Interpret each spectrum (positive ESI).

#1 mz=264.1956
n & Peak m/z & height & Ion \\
1 & 110.0600 & 6 & C6H8NO+ \\
2 & 133.1422 & 4 &  \\
3 & 138.0551 & 10 & C7H8NO2+ \\
4 & 152.0706 & 21 & C8H10NO2+ \\
5 & 166.1227 & 48 & C10H16NO+ (loss of C6H10O) \\
6 & 208.1333 & 100 & C12H18NO2+ (loss of C4H8) \\
7 & 222.1852 & 37 & C14H24NO+ (loss of C2H2O) \\
8 & 222.9767 & 20 &  \\
9 & 236.2011 & 5 & C15H26NO+ (loss of CO) \\
10 & 264.1955 & 41 & C16H26NO2+ (precursor) \\
Assignment: The ion is C16H26NO2+. Estimated probability 1.00. Retention 840 s.

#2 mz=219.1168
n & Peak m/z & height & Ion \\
1 & 91.0540 & 14 & C7H7+ \\
2 & 141.0703 & 1 & C11H9+ (loss of C6H6) \\
3 & 149.0597 & 1 &  \\
4 & 158.9297 & 1 &  \\
5 & 178.0776 & 2 & C14H10+• \\
6 & 191.0857 & 2 & C15H11+ (loss of C2H4) \\
7 & 204.0935 & 2 & C16H12+• \\
8 & 219.1170 & 100 & C17H15+ (precursor) \\
Assignment: Best ion formula, uncertain: C17H15+. Estimated probability 0.51. Retention 863 s.

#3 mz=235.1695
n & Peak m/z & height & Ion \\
1 & 128.9536 & 2 &  \\
2 & 135.0805 & 2 & C9H11O+ \\
3 & 147.0806 & 3 & C10H11O+ (loss of C5H12O) \\
4 & 151.0754 & 10 & C9H11O2+ (loss of C6H12) \\
5 & 161.0963 & 2 & C11H13O+ (loss of C4H10O) \\
6 & 165.0911 & 15 & C10H13O2+ (loss of C5H10) \\
7 & 175.1120 & 2 & C12H15O+ (loss of C3H8O) \\
8 & 179.1067 & 8 & C11H15O2+ (loss of C4H8) \\
9 & 217.1588 & 6 & C15H21O+ (loss of H2O) \\
10 & 235.1694 & 100 & C15H23O2+ (precursor) \\
Assignment: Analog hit: Cashmeran | CC1C(C)(C)C2=C(C(=O)CCC2)C1(C)C | [M+H]+ | delta +27.9949 | +CO. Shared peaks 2, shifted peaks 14. That gives C15H22O2 ([M+H]+). The formula is firmer than the structure. Retention 889 s.

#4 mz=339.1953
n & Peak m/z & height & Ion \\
1 & 109.1010 & 16 & C8H13+ \\
2 & 123.1168 & 10 & C9H15+ \\
3 & 149.1325 & 9 & C11H17+ \\
4 & 151.1482 & 16 & C11H19+ \\
5 & 189.0913 & 13 & C12H13O2+ \\
6 & 191.1796 & 7 & C14H23+ \\
7 & 217.1224 & 100 & C14H17O2+ \\
8 & 303.2684 & 11 &  \\
9 & 321.2788 & 63 &  \\
10 & 339.1936 & 20 & C22H27O3+ (precursor) \\
Assignment: Likely formula C22H26O3 ([M+H]+, ion C22H27O3+). Estimated probability 0.94. Retention 896 s.

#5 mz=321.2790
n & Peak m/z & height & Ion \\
1 & 109.1011 & 7 & C8H13+ \\
2 & 123.1169 & 9 & C9H15+ \\
3 & 137.0960 & 16 & C9H13O+ \\
4 & 139.1115 & 7 & C9H15O+ \\
5 & 151.1115 & 5 & C10H15O+ \\
6 & 179.1426 & 6 & C12H19O+ \\
7 & 235.2056 & 7 & C16H27O+ (loss of C5H10O) \\
8 & 261.2221 & 6 & C18H29O+ (loss of C3H8O) \\
9 & 303.2681 & 11 & C21H35O+ (loss of H2O) \\
10 & 321.2787 & 100 & C21H37O2+ (precursor) \\
Assignment: Likely formula C21H36O2 ([M+H]+, ion C21H37O2+). Estimated probability 0.76. Retention 905 s.

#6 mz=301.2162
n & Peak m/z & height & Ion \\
1 & 135.0804 & 12 & C9H11O+ \\
2 & 149.0596 & 9 & C9H9O2+ \\
3 & 163.0751 & 4 & C10H11O2+ \\
4 & 175.1119 & 7 & C12H15O+ \\
5 & 189.0913 & 4 & C12H13O2+ \\
6 & 201.1276 & 6 & C14H17O+ \\
7 & 203.1068 & 6 & C13H15O2+ (loss of C7H14) \\
8 & 217.1222 & 12 & C14H17O2+ (loss of C6H12) \\
9 & 283.2050 & 7 & C20H27O+ (loss of H2O) \\
10 & 301.2160 & 100 & C20H29O2+ (precursor) \\
Assignment: The ion is C20H29O2+. Estimated probability 0.99. Retention 946 s.

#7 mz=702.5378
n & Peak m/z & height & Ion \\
1 & 131.0692 & 4 &  \\
2 & 133.0858 & 100 & C6H13O3+ \\
3 & 171.1416 & 3 &  \\
4 & 177.1120 & 30 & C8H17O4+ \\
5 & 221.1383 & 6 & C10H21O5+ \\
6 & 265.1662 & 3 &  \\
7 & 503.3064 & 8 & C22H47O12+ \\
8 & 519.2600 & 14 &  \\
9 & 520.2678 & 11 &  \\
10 & 529.2965 & 4 &  \\
Assignment: Likely formula C35H72O12 ([M+NH4]+, ion C35H76NO12+). Likely class: Organooxygen compounds. Estimated probability 0.92. Retention 1104 s.
Possible structures for C35H72O12 [M+NH4]+ (probability): 13% CCCCCCCCCCCCCOCCOCCOCCOCCOCCOCCOCCOCCOCCOCCOCCO; 11% CC(C)CCCCCCCCCCOCCOCCOCCOCCOCCOCCOCCOCCOCCOCCOCCO; 76% none of these

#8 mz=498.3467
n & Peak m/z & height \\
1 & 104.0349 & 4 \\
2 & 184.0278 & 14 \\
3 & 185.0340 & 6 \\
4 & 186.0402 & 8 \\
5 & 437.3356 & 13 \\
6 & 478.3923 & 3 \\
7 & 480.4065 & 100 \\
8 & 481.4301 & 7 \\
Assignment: Unknown. Retention 1171 s.

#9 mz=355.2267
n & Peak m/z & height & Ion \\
1 & 135.0805 & 60 & C9H11O+ \\
2 & 149.0598 & 79 & C9H9O2+ \\
3 & 151.0753 & 4 & C9H11O2+ \\
4 & 163.1118 & 5 & C11H15O+ \\
5 & 189.1279 & 6 & C13H17O+ \\
6 & 215.1435 & 7 & C15H19O+ \\
7 & 233.1537 & 100 & C15H21O2+ \\
8 & 285.0097 & 17 &  \\
9 & 299.1644 & 15 & C19H23O3+ (loss of C4H8) \\
10 & 355.2268 & 99 & C23H31O3+ (precursor) \\
Assignment: The ion is C23H31O3+. Estimated probability 0.99. Retention 1174 s.

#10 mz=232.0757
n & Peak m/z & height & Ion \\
1 & 105.0334 & 9 & C7H5O+ \\
2 & 177.0701 & 1 &  \\
3 & 203.0726 & 1 &  \\
4 & 204.0809 & 15 & C15H10N+ (loss of CO) \\
5 & 222.0914 & 1 &  \\
6 & 232.0757 & 100 & C16H10NO+ (precursor) \\
Assignment: The ion is C16H10NO+. Likely class: Benzene and substituted derivatives. Estimated probability 1.00. Retention 1188 s.

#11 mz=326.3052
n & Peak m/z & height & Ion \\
1 & 298.3103 & 100 & C19H40NO+ (loss of CO) \\
2 & 326.3044 & 27 & C20H40NO2+ (precursor) \\
Assignment: The ion is C20H40NO2+. Estimated probability 1.00. Retention 1221 s.

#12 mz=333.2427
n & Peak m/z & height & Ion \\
1 & 149.0599 & 40 & C9H9O2+ \\
2 & 189.0912 & 40 & C12H13O2+ \\
3 & 193.0860 & 30 & C11H13O3+ \\
4 & 203.1066 & 52 & C13H15O2+ \\
5 & 203.1428 & 34 & C14H19O+ \\
6 & 207.1017 & 40 & C12H15O3+ \\
7 & 231.1378 & 46 & C15H19O2+ \\
8 & 240.2693 & 29 &  \\
9 & 315.2314 & 100 & C21H31O2+ (loss of H2O) \\
10 & 333.2448 & 41 & C21H33O3+ (precursor) \\
Assignment: The ion is C21H33O3+. Estimated probability 0.99. Retention 1239 s.

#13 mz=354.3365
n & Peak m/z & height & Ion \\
1 & 95.0853 & 10 & C7H11+ \\
2 & 97.1010 & 15 & C7H13+ \\
3 & 103.0753 & 10 & C5H11O2+ \\
4 & 109.1011 & 7 & C8H13+ \\
5 & 111.1168 & 11 & C8H15+ \\
6 & 285.0097 & 18 &  \\
7 & 309.3153 & 11 & C21H41O+ (loss of CH3NO) \\
8 & 319.2993 & 9 & C22H39O+ (loss of H2O + NH3) \\
9 & 326.3420 & 36 & C21H44NO+ (loss of CO) \\
10 & 354.3368 & 100 & C22H44NO2+ (precursor) \\
Assignment: The ion is C22H44NO2+. Estimated probability 0.99. Retention 1392 s.

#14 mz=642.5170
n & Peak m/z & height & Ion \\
1 & 97.1004 & 6 & C7H13+ \\
2 & 111.1165 & 5 & C8H15+ \\
3 & 117.0909 & 7 & C6H13O2+ \\
4 & 133.0858 & 100 & C6H13O3+ \\
5 & 177.1120 & 30 & C8H17O4+ \\
6 & 221.1381 & 6 & C10H21O5+ \\
7 & 299.2932 & 7 & C19H39O2+ \\
8 & 343.3228 & 4 &  \\
9 & 415.2547 & 5 & C18H39O10+ \\
10 & 625.4907 & 5 & C33H69O10+ (loss of NH3) \\
Assignment: Likely formula C33H68O10 ([M+NH4]+, ion C33H72NO10+). Likely class: Organooxygen compounds. Estimated probability 0.97. Retention 1465 s.
Possible structures for C33H68O10 [M+NH4]+ (probability): 30% CCCCCCCCCCCCCCCOCCOCCOCCOCCOCCOCCOCCOCCOCCO; 3% CCCCCCCCC(C)CCCCCOCCOCCOCCOCCOCCOCCOCCOCCOCCO (in silico); 67% none of these

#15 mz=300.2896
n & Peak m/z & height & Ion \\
1 & 97.1012 & 10 & C7H13+ \\
2 & 149.1954 & 7 &  \\
3 & 185.1864 & 7 &  \\
4 & 210.2554 & 8 &  \\
5 & 253.2009 & 8 &  \\
6 & 270.2790 & 100 & C17H36NO+ (loss of CH2O) \\
7 & 282.3153 & 40 &  \\
8 & 289.2879 & 9 &  \\
Assignment: The ion is C18H38NO2+. Estimated probability 0.99. Retention 1669 s.

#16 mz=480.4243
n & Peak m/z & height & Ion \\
1 & 128.9538 & 27 &  \\
2 & 133.0858 & 100 &  \\
3 & 151.0968 & 9 & C6H15O4+ \\
4 & 177.1116 & 14 &  \\
5 & 239.1480 & 22 & C10H23O6+ \\
6 & 308.3315 & 15 &  \\
7 & 406.0959 & 8 &  \\
8 & 455.5419 & 8 &  \\
9 & 463.4077 & 10 &  \\
10 & 480.4274 & 17 & C26H58NO6+ (precursor) \\
Assignment: Likely formula C26H54O6 ([M+NH4]+, ion C26H58NO6+). Likely class: Organooxygen compounds. Estimated probability 0.94. Retention 1744 s.
Possible structures for C26H54O6 [M+NH4]+ (probability): 48% 2-[2-[2-[2-(2-hexadecoxyethoxy)ethoxy]ethoxy]ethoxy]ethanol, CCCCCCCCCCCCCCCCOCCOCCOCCOCCOCCO; 52% none of these

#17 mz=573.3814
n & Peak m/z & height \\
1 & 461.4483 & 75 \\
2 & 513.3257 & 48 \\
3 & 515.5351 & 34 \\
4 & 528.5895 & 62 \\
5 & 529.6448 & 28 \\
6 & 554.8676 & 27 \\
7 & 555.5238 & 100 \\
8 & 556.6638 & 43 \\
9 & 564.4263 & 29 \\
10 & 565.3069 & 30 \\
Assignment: No confident match or formula. Retention 1789 s.

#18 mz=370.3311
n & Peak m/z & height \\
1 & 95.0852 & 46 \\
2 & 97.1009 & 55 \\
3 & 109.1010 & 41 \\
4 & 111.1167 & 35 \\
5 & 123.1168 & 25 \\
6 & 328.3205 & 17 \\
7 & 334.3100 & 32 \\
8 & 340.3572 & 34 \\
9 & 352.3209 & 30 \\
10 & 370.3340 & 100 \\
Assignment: No annotation. Retention 1972 s.

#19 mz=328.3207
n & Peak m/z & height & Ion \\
1 & 98.9844 & 8 &  \\
2 & 113.1375 & 5 &  \\
3 & 215.1008 & 7 &  \\
4 & 226.8855 & 17 &  \\
5 & 227.1902 & 6 &  \\
6 & 284.3318 & 13 & C19H42N+ (loss of CO2) \\
7 & 285.3342 & 25 &  \\
8 & 298.3105 & 100 & C19H40NO+ (loss of CH2O) \\
Assignment: The ion is C20H42NO2+. Estimated probability 0.99. Retention 2111 s.

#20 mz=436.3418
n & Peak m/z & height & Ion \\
1 & 376.3773 & 3 &  \\
2 & 390.1238 & 6 &  \\
3 & 391.3191 & 100 & C25H43O3+ (loss of CH3NO) \\
4 & 418.4167 & 12 &  \\
5 & 419.4226 & 13 &  \\
Assignment: The ion is C26H46NO4+. Estimated probability 0.92. Retention 2279 s.
Possible structures for C26H42O4 [M+NH4]+ (probability): 30% Maxacalcitol, C=C1C(=CC=C2CCCC3(C)C2CCC3C(C)OCCC(C)(C)O)CC(O)CC1O; 4% CC(C)(C)CCCCCCc1cc(CCCCCCC2(OC=O)CC2)cc(O)c1O; 4% CC(=O)OC1CCC2(C)C(CCC3C2CCC2(C)C(C(C)CCC(=O)O)CCC32)C1; 3% CC(C)(C)CCCCCCc1cc(O)c(O)c(CCCCCCC2(OC=O)CC2)c1; 59% none of these

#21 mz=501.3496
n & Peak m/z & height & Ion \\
1 & 333.1612 & 27 & C19H26O3P+ \\
2 & 389.2241 & 100 & C23H34O3P+ \\
3 & 445.2867 & 12 & C27H42O3P+ (loss of C4H8) \\
Assignment: Likely formula C31H49O3P ([M+H]+, ion C31H50O3P+). Likely class: Benzene and substituted derivatives. Estimated probability 0.97. Retention 2628 s.

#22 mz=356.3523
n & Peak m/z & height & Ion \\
1 & 95.0848 & 19 & C7H11+ \\
2 & 97.1010 & 17 & C7H13+ \\
3 & 111.1158 & 23 & C8H15+ \\
4 & 121.1010 & 17 & C9H13+ \\
5 & 135.1165 & 16 & C10H15+ \\
6 & 149.1322 & 19 & C11H17+ \\
7 & 286.0100 & 27 &  \\
8 & 296.3310 & 15 & C20H42N+ (loss of C2H4O2) \\
9 & 321.3172 & 24 &  \\
10 & 338.3419 & 100 & C22H44NO+ (loss of H2O) \\
Assignment: The ion is C22H46NO2+. Estimated probability 0.97. Retention 2675 s.

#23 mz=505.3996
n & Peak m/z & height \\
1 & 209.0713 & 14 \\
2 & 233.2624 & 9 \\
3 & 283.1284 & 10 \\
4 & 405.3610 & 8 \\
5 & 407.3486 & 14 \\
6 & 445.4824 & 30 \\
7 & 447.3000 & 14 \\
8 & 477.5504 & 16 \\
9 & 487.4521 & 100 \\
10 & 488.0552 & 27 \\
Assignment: Not annotated. Retention 2768 s.

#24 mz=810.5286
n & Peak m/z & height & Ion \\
1 & 95.0853 & 14 & C7H11+ \\
2 & 105.0700 & 8 & C8H9+ \\
3 & 119.0855 & 9 & C9H11+ \\
4 & 133.1016 & 8 & C10H13+ \\
5 & 184.0734 & 34 & C5H15NO4P+ \\
6 & 203.1797 & 11 & C15H23+ \\
7 & 207.9986 & 8 &  \\
8 & 265.2520 & 9 & C18H33O+ \\
9 & 339.2892 & 58 & C21H39O3+ \\
10 & 625.5178 & 100 &  \\
Assignment: Likely formula C44H76NO10P ([M+H]+, ion C44H77NO10P+). Likely class: Glycerophospholipids. Estimated probability 0.98. Retention 2790 s.

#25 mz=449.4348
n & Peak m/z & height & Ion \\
1 & 95.0851 & 56 & C7H11+ \\
2 & 109.1010 & 96 & C8H13+ \\
3 & 113.0595 & 98 & C6H9O2+ \\
4 & 123.1167 & 94 & C9H15+ \\
5 & 137.1324 & 100 & C10H17+ \\
6 & 151.1480 & 87 & C11H19+ \\
7 & 155.1066 & 68 & C9H15O2+ \\
8 & 165.1637 & 44 & C12H21+ \\
9 & 197.1540 & 44 & C12H21O2+ \\
10 & 431.4251 & 61 & C30H55O+ (loss of H2O) \\
Assignment: Level 4: C30H57O2+. Retention 3218 s.

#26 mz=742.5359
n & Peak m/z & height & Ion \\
1 & 95.0853 & 77 & C7H11+ \\
2 & 97.1010 & 23 & C7H13+ \\
3 & 109.1012 & 47 & C8H13+ \\
4 & 121.1012 & 37 & C9H13+ \\
5 & 123.1169 & 27 & C9H15+ \\
6 & 135.1170 & 32 & C10H15+ \\
7 & 184.0736 & 92 & C5H15NO4P+ \\
8 & 265.2526 & 22 & C18H33O+ \\
9 & 306.2796 & 24 & C20H36NO+ \\
10 & 601.5193 & 100 & C39H69O4+ \\
Assignment: The ion is C41H77NO8P+. Likely class: Glycerophospholipids. Estimated probability 1.00. Retention 3276 s.

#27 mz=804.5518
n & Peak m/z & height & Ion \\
1 & 146.9818 & 25 & C2H5NaO4P+ \\
2 & 184.0734 & 28 &  \\
3 & 313.2745 & 3 &  \\
4 & 599.5031 & 13 &  \\
5 & 621.4854 & 100 &  \\
6 & 745.4780 & 44 & C41H71NaO8P+ (loss of C3H9N) \\
7 & 804.5515 & 22 & C44H80NNaO8P+ (precursor) \\
Assignment: Likely formula C44H80NO8P ([M+Na]+, ion C44H80NNaO8P+). Likely class: Glycerophospholipids. Estimated probability 0.95. Retention 3281 s.

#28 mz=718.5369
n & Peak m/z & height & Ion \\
1 & 95.0854 & 10 & C7H11+ \\
2 & 97.1010 & 5 & C7H13+ \\
3 & 109.1012 & 8 & C8H13+ \\
4 & 184.0736 & 58 & C5H15NO4P+ \\
5 & 185.0771 & 4 &  \\
6 & 239.2373 & 7 & C16H31O+ \\
7 & 265.2528 & 11 & C18H33O+ \\
8 & 308.2951 & 5 & C20H38NO+ \\
9 & 577.5194 & 100 & C37H69O4+ \\
10 & 578.5230 & 24 &  \\
Assignment: The ion is C39H77NO8P+. Likely class: Glycerophospholipids. Estimated probability 1.00. Retention 3387 s.

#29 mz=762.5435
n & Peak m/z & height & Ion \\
1 & 91.0540 & 9 & C7H7+ \\
2 & 93.0697 & 8 & C7H9+ \\
3 & 105.0698 & 6 & C8H9+ \\
4 & 119.0855 & 8 & C9H11+ \\
5 & 131.0855 & 7 & C10H11+ \\
6 & 184.0735 & 55 & C5H15NO4P+ \\
7 & 185.0771 & 8 &  \\
8 & 280.2999 & 19 & C19H38N+ \\
9 & 378.2770 & 25 & C19H41NO4P+ \\
10 & 385.2740 & 100 & C25H37O3+ \\
Assignment: Lipid: PC O-36:7 (C44H76NO7P, [M+H]+). Retention 3403 s.

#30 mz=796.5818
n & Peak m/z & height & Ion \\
1 & 91.0540 & 5 & C7H7+ \\
2 & 95.0853 & 8 & C7H11+ \\
3 & 119.0855 & 5 & C9H11+ \\
4 & 146.9819 & 5 &  \\
5 & 184.0735 & 55 & C5H15NO4P+ \\
6 & 185.0770 & 6 &  \\
7 & 203.1796 & 6 & C15H23+ \\
8 & 341.3051 & 6 & C21H41O3+ \\
9 & 358.3106 & 6 & C24H40NO+ \\
10 & 655.5660 & 100 & C43H75O4+ \\
Assignment: The ion is C45H83NO8P+. Likely class: Glycerophospholipids. Estimated probability 0.99. Retention 3542 s.

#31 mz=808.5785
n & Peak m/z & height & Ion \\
1 & 146.9818 & 24 & C2H5NaO4P+ \\
2 & 184.0734 & 100 &  \\
3 & 603.5342 & 13 &  \\
4 & 624.5681 & 8 & C40H75NNaO2+ \\
5 & 625.5143 & 36 &  \\
6 & 748.5621 & 6 & C42H80NNaO6P+ (loss of C2H4O2) \\
7 & 749.5004 & 18 &  \\
8 & 808.5786 & 12 & C44H84NNaO8P+ (precursor) \\
Assignment: Formula C44H84NO8P ([M+Na]+), rings plus double bonds: 4. No structure assigned. Retention 3642 s.

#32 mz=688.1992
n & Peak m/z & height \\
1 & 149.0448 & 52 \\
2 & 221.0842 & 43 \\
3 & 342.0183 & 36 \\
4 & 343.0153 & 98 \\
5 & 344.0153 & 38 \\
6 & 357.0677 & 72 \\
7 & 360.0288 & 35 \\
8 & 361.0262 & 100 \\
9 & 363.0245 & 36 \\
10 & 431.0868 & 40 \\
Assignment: No confident match or formula. Retention 3672 s.

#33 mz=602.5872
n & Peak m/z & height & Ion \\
1 & 250.2536 & 13 & C17H32N+ \\
2 & 262.2532 & 100 & C18H32N+ \\
3 & 263.2568 & 4 &  \\
4 & 264.2686 & 4 & C18H34N+ \\
5 & 280.2637 & 21 & C18H34NO+ \\
Assignment: The ion is C40H76NO2+. Likely class: Fatty Acyls. Estimated probability 1.00. Retention 3731 s.

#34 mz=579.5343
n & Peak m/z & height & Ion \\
1 & 95.0853 & 32 & C7H11+ \\
2 & 97.1010 & 14 & C7H13+ \\
3 & 109.1012 & 24 & C8H13+ \\
4 & 111.1168 & 7 & C8H15+ \\
5 & 123.1169 & 15 & C9H15+ \\
6 & 137.1326 & 8 & C10H17+ \\
7 & 151.1483 & 4 & C11H19+ \\
8 & 239.2372 & 13 & C16H31O+ \\
9 & 267.2684 & 8 & C18H35O+ \\
10 & 579.5347 & 100 & C37H71O4+ (precursor) \\
Assignment: The ion is C37H71O4+. Likely class: Glycerolipids. Estimated probability 1.00. Retention 3801 s.

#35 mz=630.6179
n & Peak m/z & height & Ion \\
1 & 252.2691 & 13 & C17H34N+ \\
2 & 264.2686 & 100 & C18H34N+ \\
3 & 265.2721 & 7 &  \\
4 & 282.2795 & 22 & C18H36NO+ \\
Assignment: The ion is C42H80NO2+. Likely class: Sphingolipids. Estimated probability 1.00. Retention 3828 s.

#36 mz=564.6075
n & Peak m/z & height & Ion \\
1 & 284.2950 & 15 & C18H38NO+ \\
2 & 284.3309 & 7 & C19H42N+ \\
3 & 298.3107 & 1 &  \\
4 & 312.3264 & 1 & C20H42NO+ \\
5 & 564.6072 & 100 & C38H78NO+ (precursor) \\
Assignment: Likely formula C38H77NO ([M+H]+, ion C38H78NO+). Likely class: Fatty Acyls. Estimated probability 0.97. Retention 4012 s.
Possible structures for C38H77NO [M+H]+ (probability): 11% CCCCCCCCCCCCCCCCCCCCNC(=O)CCCCCCCCCCCCCCCCC (in silico); 7% N-octadecylicosanamide, CCCCCCCCCCCCCCCCCCCC(=O)NCCCCCCCCCCCCCCCCCC; 7% CCCCCCCCCCCCCCCCCCCNC(=O)CCCCCCCCCCCCCCCCCC (in silico); 75% none of these

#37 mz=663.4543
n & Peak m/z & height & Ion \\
1 & 264.2685 & 35 &  \\
2 & 265.2718 & 45 &  \\
3 & 266.2753 & 19 &  \\
4 & 283.2826 & 12 &  \\
5 & 292.3002 & 11 &  \\
6 & 293.3029 & 22 &  \\
7 & 439.2026 & 12 & C26H32O4P+ \\
8 & 495.2654 & 100 & C30H40O4P+ \\
9 & 551.3282 & 74 & C34H48O4P+ \\
10 & 607.3906 & 23 & C38H56O4P+ (loss of C4H8) \\
Assignment: Likely formula C42H63O4P ([M+H]+, ion C42H64O4P+). Estimated probability 0.95. Retention 4024 s.
Possible structures for C42H63O4P [M+H]+ (probability): 20% Tris(2,4-di-tert-butylphenyl)phosphate, CC(C)(C)c1ccc(OP(=O)(Oc2ccc(C(C)(C)C)cc2C(C)(C)C)Oc2ccc(C(C)(C)C)cc2C(C)(C)C)c(C(C)(C)C)c1; 4% tris(3,5-ditert-butylphenyl) phosphate, CC(C)(C)c1cc(OP(=O)(Oc2cc(C(C)(C)C)cc(C(C)(C)C)c2)Oc2cc(C(C)(C)C)cc(C(C)(C)C)c2)cc(C(C)(C)C)c1; 76% none of these

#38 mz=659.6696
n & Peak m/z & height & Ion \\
1 & 95.0852 & 67 & C7H11+ \\
2 & 97.1009 & 25 & C7H13+ \\
3 & 109.1010 & 100 & C8H13+ \\
4 & 111.1167 & 21 & C8H15+ \\
5 & 113.0595 & 51 & C6H9O2+ \\
6 & 121.1008 & 22 & C9H13+ \\
7 & 123.1168 & 84 & C9H15+ \\
8 & 137.0963 & 26 & C9H13O+ \\
9 & 137.1324 & 47 & C10H17+ \\
10 & 151.1481 & 45 & C11H19+ \\
Assignment: The ion is best explained as C45H87O2+. Retention 4075 s.

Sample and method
Source: Homo sapiens
Acquired on: LTQ Orbitrap Velos
Run details: time: 0 h; treatment: mock infection (no virus); material: primary lung fibroblasts; method: lipidomics LC-MS/MS, positive mode, HSS T3, LTQ Orbitrap Velos
Study: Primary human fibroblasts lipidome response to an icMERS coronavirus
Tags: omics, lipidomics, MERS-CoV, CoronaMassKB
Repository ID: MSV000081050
